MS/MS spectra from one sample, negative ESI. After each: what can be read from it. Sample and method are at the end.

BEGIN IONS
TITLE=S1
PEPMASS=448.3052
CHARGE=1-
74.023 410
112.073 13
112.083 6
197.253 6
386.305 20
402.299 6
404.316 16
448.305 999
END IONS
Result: Composition C26H42NO5-; not identified further. Likely class: Steroids and steroid derivatives. RT = 5.4 min Collision energy 30.
Peak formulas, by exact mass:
448.305 precursor
386.305 C25H40NO2- (loss of CH2O3)
74.023 C2H4NO2-

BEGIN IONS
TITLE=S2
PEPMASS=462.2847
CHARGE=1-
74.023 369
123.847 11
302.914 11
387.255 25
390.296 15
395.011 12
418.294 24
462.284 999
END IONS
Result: C26H40NO6-; most likely C26H41NO6 as [M-H]-. No structure assigned. Likely class: Steroids and steroid derivatives. RT = 5.4 min Collision energy 30.
Peak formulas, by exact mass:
462.284 precursor
418.294 C25H40NO4- (loss of CO2)
390.296 C24H40NO3- (loss of C2O3)
74.023 C2H4NO2-
Possible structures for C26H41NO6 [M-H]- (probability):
CC(CCC(=O)NCC(=O)O)C1CCC2C3C(O)CC4CC(O)CCC4(C)C3CC(=O)C12C (in silico): 8%
Glyco-delta22-omega-muricholic acid, CC(C=CC(=O)NCC(=O)O)C1CCC2C3C(O)C(O)C4CC(O)CCC4(C)C3CCC12C: 6%
something else: 86%

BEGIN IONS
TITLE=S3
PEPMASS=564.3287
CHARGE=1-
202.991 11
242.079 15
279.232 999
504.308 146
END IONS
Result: C27H51NO9P-; most likely C26H50NO7P as [M+HCOO]-. No structure assigned. Likely class: Glycerophospholipids. RT = 5.5 min Collision energy 30.
Peak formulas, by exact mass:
279.232 C18H31O2-

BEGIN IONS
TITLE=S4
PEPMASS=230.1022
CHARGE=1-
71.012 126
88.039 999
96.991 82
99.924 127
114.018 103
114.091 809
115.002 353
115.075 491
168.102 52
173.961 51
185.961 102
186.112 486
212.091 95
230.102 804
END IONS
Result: Composition C10H16NO5-; not identified further. Likely class: Carboxylic acids and derivatives. RT = 5.2 min Collision energy 30.
Peak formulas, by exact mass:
230.102 precursor
212.091 C10H14NO4- (loss of H2O)
186.112 C9H16NO3- (loss of CO2)
168.102 C9H14NO2- (loss of CH2O3)
115.075 C6H11O2-
115.002 C4H3O4-
114.091 C6H12NO-
114.018 C4H4NO3-
96.991 C4HO3-
88.039 C3H6NO2-
71.012 C3H3O2-

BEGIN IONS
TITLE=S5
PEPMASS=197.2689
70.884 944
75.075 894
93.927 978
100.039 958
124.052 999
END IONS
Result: Unknown. RT = 5.5 min Collision energy 30.

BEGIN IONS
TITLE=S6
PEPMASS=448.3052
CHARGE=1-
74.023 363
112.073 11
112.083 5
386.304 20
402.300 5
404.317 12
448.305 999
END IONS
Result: Composition C26H42NO5-; not identified further. Likely class: Steroids and steroid derivatives. RT = 5.3 min Collision energy 30.
Peak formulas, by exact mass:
448.305 precursor
386.304 C25H40NO2- (loss of CH2O3)
74.023 C2H4NO2-

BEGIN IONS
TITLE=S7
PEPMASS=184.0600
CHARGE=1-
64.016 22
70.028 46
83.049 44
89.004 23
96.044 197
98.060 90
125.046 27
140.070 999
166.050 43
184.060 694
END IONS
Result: C8H10NO4-; most likely C8H11NO4 as [M-H]-. No structure assigned. RT = 5.2 min Collision energy 30.
Peak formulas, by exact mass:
184.060 precursor
166.050 C8H8NO3- (loss of H2O)
140.070 C7H10NO2- (loss of CO2)
98.060 C5H8NO- (loss of C3H2O3)
96.044 C5H6NO- (loss of C3H4O3)
83.049 C5H7O-
70.028 C3H4NO-

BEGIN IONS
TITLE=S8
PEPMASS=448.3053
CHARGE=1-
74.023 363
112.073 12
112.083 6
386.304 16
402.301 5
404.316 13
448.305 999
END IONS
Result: Composition C26H42NO5-; not identified further. Likely class: Steroids and steroid derivatives. May be an in-source fragment. RT = 5.2 min Collision energy 30.
Peak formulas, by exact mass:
448.305 precursor
386.304 C25H40NO2- (loss of CH2O3)
74.023 C2H4NO2-

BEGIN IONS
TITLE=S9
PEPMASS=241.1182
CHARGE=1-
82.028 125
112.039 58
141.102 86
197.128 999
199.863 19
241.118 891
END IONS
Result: C11H17N2O4-; most likely C11H18N2O4 as [M-H]-. No structure assigned. RT = 5.3 min Collision energy 30.
Peak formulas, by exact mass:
241.118 precursor
197.128 C10H17N2O2- (loss of CO2)
141.102 C7H13N2O-
112.039 C5H6NO2-
82.028 C4H4NO-
Possible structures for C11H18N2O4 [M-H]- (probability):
Pyroglutamylleucine, CC(C)CC(NC(=O)C1CCC(=O)N1)C(=O)O: 41%
PyroglutamylIsoleucine, CCC(C)C(NC(=O)C1CCC(=O)N1)C(=O)O: 28%
2-[(5-oxopyrrolidine-2-carbonyl)amino]hexanoic acid, CCCCC(NC(=O)C1CCC(=O)N1)C(=O)O: 5%
something else: 26%

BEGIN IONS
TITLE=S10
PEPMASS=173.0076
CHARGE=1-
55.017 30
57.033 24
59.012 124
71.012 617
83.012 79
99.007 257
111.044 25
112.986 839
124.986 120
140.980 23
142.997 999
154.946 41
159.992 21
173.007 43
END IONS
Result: Putatively Dehydroascorbic acid (C6H6O6, [M-H]-): O=C1OC(C(O)CO)C(=O)C1=O. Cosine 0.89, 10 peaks. RT = 5.5 min Collision energy 30.
Peak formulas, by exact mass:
173.007 precursor
142.997 C5H3O5- (loss of CH2O)
112.986 C4HO4- (*C1OC(=O)C(=O)C1=O)
99.007 C4H3O3- (loss of C2H2O3)
83.012 C4H3O2- (loss of C2H2O4)
71.012 C3H3O2-
59.012 C2H3O2- acetate or sugar cross-ring ion
57.033 C3H5O-
55.017 C3H3O-

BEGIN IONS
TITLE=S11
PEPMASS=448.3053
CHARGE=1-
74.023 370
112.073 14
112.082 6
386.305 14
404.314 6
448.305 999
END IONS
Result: Composition C26H42NO5-; not identified further. Likely class: Steroids and steroid derivatives. RT = 5.5 min Collision energy 30.
Peak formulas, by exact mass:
448.305 precursor
74.023 C2H4NO2-

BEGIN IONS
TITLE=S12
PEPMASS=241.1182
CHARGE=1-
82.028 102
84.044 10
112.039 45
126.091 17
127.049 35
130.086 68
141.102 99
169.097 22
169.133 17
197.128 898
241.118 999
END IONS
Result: Composition C11H17N2O4-; not identified further. Likely class: Carboxylic acids and derivatives. RT = 5.4 min Collision energy 30.
Peak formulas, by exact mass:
241.118 precursor
197.128 C10H17N2O2- (loss of CO2)
141.102 C7H13N2O-
130.086 C6H12NO2-
112.039 C5H6NO2-
82.028 C4H4NO-

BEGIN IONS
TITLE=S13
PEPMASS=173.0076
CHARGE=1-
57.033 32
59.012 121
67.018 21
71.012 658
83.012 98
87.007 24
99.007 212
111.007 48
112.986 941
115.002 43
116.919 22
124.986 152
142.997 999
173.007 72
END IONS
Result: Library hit: Dehydroascorbic acid; C6H6O6; [M-H]-; OCC(O)C1OC(=O)C(=O)C1=O. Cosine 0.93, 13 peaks. RT = 5.2 min Collision energy 30.
Peak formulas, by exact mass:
173.007 precursor
142.997 C5H3O5- (loss of CH2O)
115.002 C4H3O4- (loss of C2H2O2)
112.986 C4HO4- (*C1OC(=O)C(=O)C1=O)
111.007 C5H3O3- (loss of CH2O3)
99.007 C4H3O3- (loss of C2H2O3)
87.007 C3H3O3- (loss of C3H2O3)
83.012 C4H3O2- (loss of C2H2O4)
71.012 C3H3O2-
67.018 C4H3O-
59.012 C2H3O2- acetate or sugar cross-ring ion
57.033 C3H5O-

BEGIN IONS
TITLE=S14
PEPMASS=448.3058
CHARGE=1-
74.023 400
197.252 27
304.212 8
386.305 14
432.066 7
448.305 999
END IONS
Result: Composition C26H42NO5-; not identified further. RT = 5.5 min Collision energy 30.
Peak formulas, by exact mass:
448.305 precursor
74.023 C2H4NO2-

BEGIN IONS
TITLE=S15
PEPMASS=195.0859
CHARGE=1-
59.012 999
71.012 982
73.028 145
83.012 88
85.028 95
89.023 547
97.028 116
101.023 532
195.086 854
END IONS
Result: C7H15O6-; most likely C7H16O6 as [M-H]-. No structure assigned. RT = 5.5 min Collision energy 30.
Peak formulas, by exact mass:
195.086 precursor
101.023 C4H5O3- (loss of C3H10O3)
97.028 C5H5O2- (loss of C2H10O4)
89.023 C3H5O3-
85.028 C4H5O2-
83.012 C4H3O2-
73.028 C3H5O2-
71.012 C3H3O2-
59.012 C2H3O2-
Possible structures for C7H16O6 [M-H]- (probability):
5-methoxyhexane-1,2,3,4,6-pentol, COC(CO)C(O)C(O)C(O)CO: 7%
heptane-1,2,3,4,5,6-hexaol, CC(O)C(O)C(O)C(O)C(O)CO: 4%
2-methylhexane-1,2,3,4,5,6-hexol, CC(O)(CO)C(O)C(O)C(O)CO: 3%
something else: 86%

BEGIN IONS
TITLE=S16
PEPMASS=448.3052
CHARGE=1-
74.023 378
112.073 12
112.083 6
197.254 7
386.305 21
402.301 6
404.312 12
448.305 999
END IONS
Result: Composition C26H42NO5-; not identified further. RT = 5.3 min Collision energy 30.
Peak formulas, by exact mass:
448.305 precursor
386.305 C25H40NO2- (loss of CH2O3)
74.023 C2H4NO2-

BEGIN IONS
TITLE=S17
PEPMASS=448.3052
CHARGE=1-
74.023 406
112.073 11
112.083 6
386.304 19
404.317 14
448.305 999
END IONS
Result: Composition C26H42NO5-; not identified further. Likely class: Steroids and steroid derivatives. RT = 5.4 min Collision energy 30.
Peak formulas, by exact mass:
448.305 precursor
386.304 C25H40NO2- (loss of CH2O3)
74.023 C2H4NO2-

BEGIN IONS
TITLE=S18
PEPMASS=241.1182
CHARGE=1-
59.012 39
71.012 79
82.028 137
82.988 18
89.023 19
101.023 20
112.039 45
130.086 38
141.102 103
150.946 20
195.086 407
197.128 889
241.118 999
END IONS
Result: C11H17N2O4-; most likely C11H18N2O4 as [M-H]-. No structure assigned. Likely class: Carboxylic acids and derivatives. RT = 5.4 min Collision energy 30.
Peak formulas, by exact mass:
241.118 precursor
197.128 C10H17N2O2- (loss of CO2)
141.102 C7H13N2O-
130.086 C6H12NO2-
112.039 C5H6NO2-
82.028 C4H4NO-
71.012 C3H3O2-
59.012 C2H3O2-
Possible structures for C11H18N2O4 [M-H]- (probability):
Pyroglutamylleucine, CC(C)CC(NC(=O)C1CCC(=O)N1)C(=O)O: 41%
PyroglutamylIsoleucine, CCC(C)C(NC(=O)C1CCC(=O)N1)C(=O)O: 28%
2-[(5-oxopyrrolidine-2-carbonyl)amino]hexanoic acid, CCCCC(NC(=O)C1CCC(=O)N1)C(=O)O: 5%
something else: 26%

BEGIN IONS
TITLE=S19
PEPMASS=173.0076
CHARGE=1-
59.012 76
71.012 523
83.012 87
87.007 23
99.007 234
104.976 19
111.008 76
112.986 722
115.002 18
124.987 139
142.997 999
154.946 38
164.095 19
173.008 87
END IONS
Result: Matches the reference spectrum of Dehydroascorbic acid. Formula C6H6O6, ion [M-H]-, structure O=C1OC(C(O)CO)C(=O)C1=O. Regioisomers cannot be ruled out by MS2. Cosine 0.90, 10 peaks. RT = 5.4 min Collision energy 30.
Peak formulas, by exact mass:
173.008 precursor
142.997 C5H3O5- (loss of CH2O)
115.002 C4H3O4- (loss of C2H2O2)
112.986 C4HO4- (*C1OC(=O)C(=O)C1=O)
111.008 C5H3O3- (loss of CH2O3)
99.007 C4H3O3- (loss of C2H2O3)
87.007 C3H3O3- (loss of C3H2O3)
83.012 C4H3O2- (loss of C2H2O4)
71.012 C3H3O2-
59.012 C2H3O2- acetate or sugar cross-ring ion

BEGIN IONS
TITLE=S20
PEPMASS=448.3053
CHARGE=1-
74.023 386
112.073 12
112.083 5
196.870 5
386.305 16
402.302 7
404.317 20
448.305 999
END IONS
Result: Composition C26H42NO5-; not identified further. May be an in-source fragment. RT = 5.2 min Collision energy 30.
Peak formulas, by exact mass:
448.305 precursor
404.317 C25H42NO3- (loss of CO2)
386.305 C25H40NO2- (loss of CH2O3)
74.023 C2H4NO2-

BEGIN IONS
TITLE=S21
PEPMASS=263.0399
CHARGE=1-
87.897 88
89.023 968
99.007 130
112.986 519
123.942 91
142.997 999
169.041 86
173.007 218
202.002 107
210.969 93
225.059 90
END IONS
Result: Composition C9H11O9-; not identified further. RT = 5.4 min Collision energy 30.
Peak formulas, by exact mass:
173.007 C6H5O6- (loss of C3H6O3)
142.997 C5H3O5-
112.986 C4HO4-
99.007 C4H3O3-
89.023 C3H5O3-

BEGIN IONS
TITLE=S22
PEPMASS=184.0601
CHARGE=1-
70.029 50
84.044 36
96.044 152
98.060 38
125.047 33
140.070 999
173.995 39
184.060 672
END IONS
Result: C8H10NO4-; most likely C8H11NO4 as [M-H]-. No structure assigned. RT = 5.3 min Collision energy 30.
Peak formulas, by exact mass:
184.060 precursor
140.070 C7H10NO2- (loss of CO2)
96.044 C5H6NO- (loss of C3H4O3)
70.029 C3H4NO-

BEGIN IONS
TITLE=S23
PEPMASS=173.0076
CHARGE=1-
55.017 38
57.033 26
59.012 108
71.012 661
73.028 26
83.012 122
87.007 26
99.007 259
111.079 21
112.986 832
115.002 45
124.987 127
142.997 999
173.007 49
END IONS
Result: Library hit: Dehydroascorbic acid; C6H6O6; [M-H]-; O=C1OC(C(O)CO)C(=O)C1=O. Regioisomers cannot be ruled out by MS2. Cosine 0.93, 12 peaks. RT = 5.2 min Collision energy 30.
Peak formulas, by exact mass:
173.007 precursor
142.997 C5H3O5- (loss of CH2O)
115.002 C4H3O4- (loss of C2H2O2)
112.986 C4HO4- (*C1OC(=O)C(=O)C1=O)
99.007 C4H3O3- (loss of C2H2O3)
87.007 C3H3O3- (loss of C3H2O3)
83.012 C4H3O2- (loss of C2H2O4)
73.028 C3H5O2- (loss of C3O4)
71.012 C3H3O2-
59.012 C2H3O2- acetate or sugar cross-ring ion
57.033 C3H5O-
55.017 C3H3O-

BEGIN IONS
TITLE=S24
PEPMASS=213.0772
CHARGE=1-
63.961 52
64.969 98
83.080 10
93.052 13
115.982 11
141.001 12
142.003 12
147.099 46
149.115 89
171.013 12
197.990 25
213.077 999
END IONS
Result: Unknown. RT = 5.2 min Collision energy 30.

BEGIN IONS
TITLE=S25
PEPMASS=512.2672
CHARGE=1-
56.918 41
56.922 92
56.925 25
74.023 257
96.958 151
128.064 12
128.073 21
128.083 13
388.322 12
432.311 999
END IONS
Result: C26H43NO7S, seen as [M-H]-; assigned to Sulfoglycolithocholic acid, CC(CCC(=O)NCC(=O)O)C1CCC2C3CCC4CC(OS(=O)(=O)O)CCC4(C)C3CCC12C. Likely class: Steroids and steroid derivatives. RT = 5.4 min Collision energy 30.
Peak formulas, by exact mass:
432.311 C26H42NO4- (loss of SO3)
96.958 HO4S- hydrogen sulfate
74.023 C2H4NO2- glycinate
Possible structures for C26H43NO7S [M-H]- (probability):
Sulfoglycolithocholic acid, CC(CCC(=O)NCC(=O)O)C1CCC2C3CCC4CC(OS(=O)(=O)O)CCC4(C)C3CCC12C: 96%
something else: 4%

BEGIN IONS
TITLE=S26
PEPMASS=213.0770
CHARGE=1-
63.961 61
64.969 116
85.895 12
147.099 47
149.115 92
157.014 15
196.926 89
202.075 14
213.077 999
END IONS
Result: No annotation. RT = 5.5 min Collision energy 30.

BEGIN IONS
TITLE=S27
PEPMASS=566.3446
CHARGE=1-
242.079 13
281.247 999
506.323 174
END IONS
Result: C27H53NO9P-; most likely C26H52NO7P as [M+HCOO]-. No structure assigned. Likely class: Glycerophospholipids. RT = 5.5 min Collision energy 30.
Peak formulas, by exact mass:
506.323 C25H49NO7P- (loss of C2H4O2)
281.247 C18H33O2-

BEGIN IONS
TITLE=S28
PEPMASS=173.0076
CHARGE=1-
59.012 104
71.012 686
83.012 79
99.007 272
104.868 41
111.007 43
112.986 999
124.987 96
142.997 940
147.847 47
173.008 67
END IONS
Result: Neutral formula C6H6O6 ([M-H]-); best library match Dehydroascorbic acid, SMILES O=C1OC(C(O)CO)C(=O)C1=O. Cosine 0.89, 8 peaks. RT = 5.3 min Collision energy 30.
Peak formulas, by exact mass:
173.008 precursor
142.997 C5H3O5- (loss of CH2O)
112.986 C4HO4- (*C1OC(=O)C(=O)C1=O)
111.007 C5H3O3- (loss of CH2O3)
99.007 C4H3O3- (loss of C2H2O3)
83.012 C4H3O2- (loss of C2H2O4)
71.012 C3H3O2-
59.012 C2H3O2- acetate or sugar cross-ring ion

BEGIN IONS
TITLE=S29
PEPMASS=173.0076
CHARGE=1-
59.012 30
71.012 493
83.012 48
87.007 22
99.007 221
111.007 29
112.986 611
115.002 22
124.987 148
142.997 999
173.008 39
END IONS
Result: C6H6O6, seen as [M-H]-. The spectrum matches Dehydroascorbic acid, C1(=O)C(=O)OC(C(O)CO)C1=O (MSI level 2). No standard was run, so an isomer is possible. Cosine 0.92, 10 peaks. RT = 5.3 min Collision energy 30.
Peak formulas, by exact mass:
173.008 precursor
142.997 C5H3O5- (loss of CH2O)
115.002 C4H3O4- (loss of C2H2O2)
112.986 C4HO4- (*C1OC(=O)C(=O)C1=O)
111.007 C5H3O3- (loss of CH2O3)
99.007 C4H3O3- (loss of C2H2O3)
87.007 C3H3O3- (loss of C3H2O3)
83.012 C4H3O2- (loss of C2H2O4)
71.012 C3H3O2-
59.012 C2H3O2- acetate or sugar cross-ring ion

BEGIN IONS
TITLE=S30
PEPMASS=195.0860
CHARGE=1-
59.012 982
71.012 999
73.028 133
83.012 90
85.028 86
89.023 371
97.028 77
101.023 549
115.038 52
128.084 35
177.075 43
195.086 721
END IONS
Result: Composition C7H15O6-; not identified further. RT = 5.4 min Collision energy 30.
Peak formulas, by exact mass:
195.086 precursor
177.075 C7H13O5- (loss of H2O)
115.038 C5H7O3- (loss of C2H8O3)
101.023 C4H5O3- (loss of C3H10O3)
97.028 C5H5O2- (loss of C2H10O4)
89.023 C3H5O3-
85.028 C4H5O2-
83.012 C4H3O2-
73.028 C3H5O2-
71.012 C3H3O2-
59.012 C2H3O2-

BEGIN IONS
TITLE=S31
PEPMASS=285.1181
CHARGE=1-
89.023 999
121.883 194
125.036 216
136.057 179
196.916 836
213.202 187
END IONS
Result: Not annotated. RT = 5.5 min Collision energy 30.

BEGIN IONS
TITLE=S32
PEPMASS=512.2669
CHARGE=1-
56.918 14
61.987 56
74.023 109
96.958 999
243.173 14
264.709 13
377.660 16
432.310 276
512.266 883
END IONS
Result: C26H43NO7S, seen as [M-H]-; assigned to Sulfoglycolithocholic acid, CC(CCC(=O)NCC(=O)O)C1CCC2C3CCC4CC(OS(=O)(=O)O)CCC4(C)C3CCC12C. Likely class: Steroids and steroid derivatives. RT = 5.2 min Collision energy 30.
Peak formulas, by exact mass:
512.266 precursor
432.310 C26H42NO4- (loss of SO3)
96.958 HO4S- hydrogen sulfate
74.023 C2H4NO2- glycinate
Possible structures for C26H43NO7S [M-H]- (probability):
Sulfoglycolithocholic acid, CC(CCC(=O)NCC(=O)O)C1CCC2C3CCC4CC(OS(=O)(=O)O)CCC4(C)C3CCC12C: 92%
something else: 8%

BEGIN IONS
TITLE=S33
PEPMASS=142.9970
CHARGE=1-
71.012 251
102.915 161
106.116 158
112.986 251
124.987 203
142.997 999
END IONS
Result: Best ion formula, uncertain: C5H3O5-. RT = 5.2 min Collision energy 30.
Peak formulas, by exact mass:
142.997 precursor
112.986 C4HO4- (loss of CH2O)
71.012 C3H3O2- (loss of C2O3)

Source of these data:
Mass spectrometer: Thermo Q Exactive Plus Orbitrap
This injection: method: HILIC, negative mode; run type: pooled QC; material: Jejunum
Study: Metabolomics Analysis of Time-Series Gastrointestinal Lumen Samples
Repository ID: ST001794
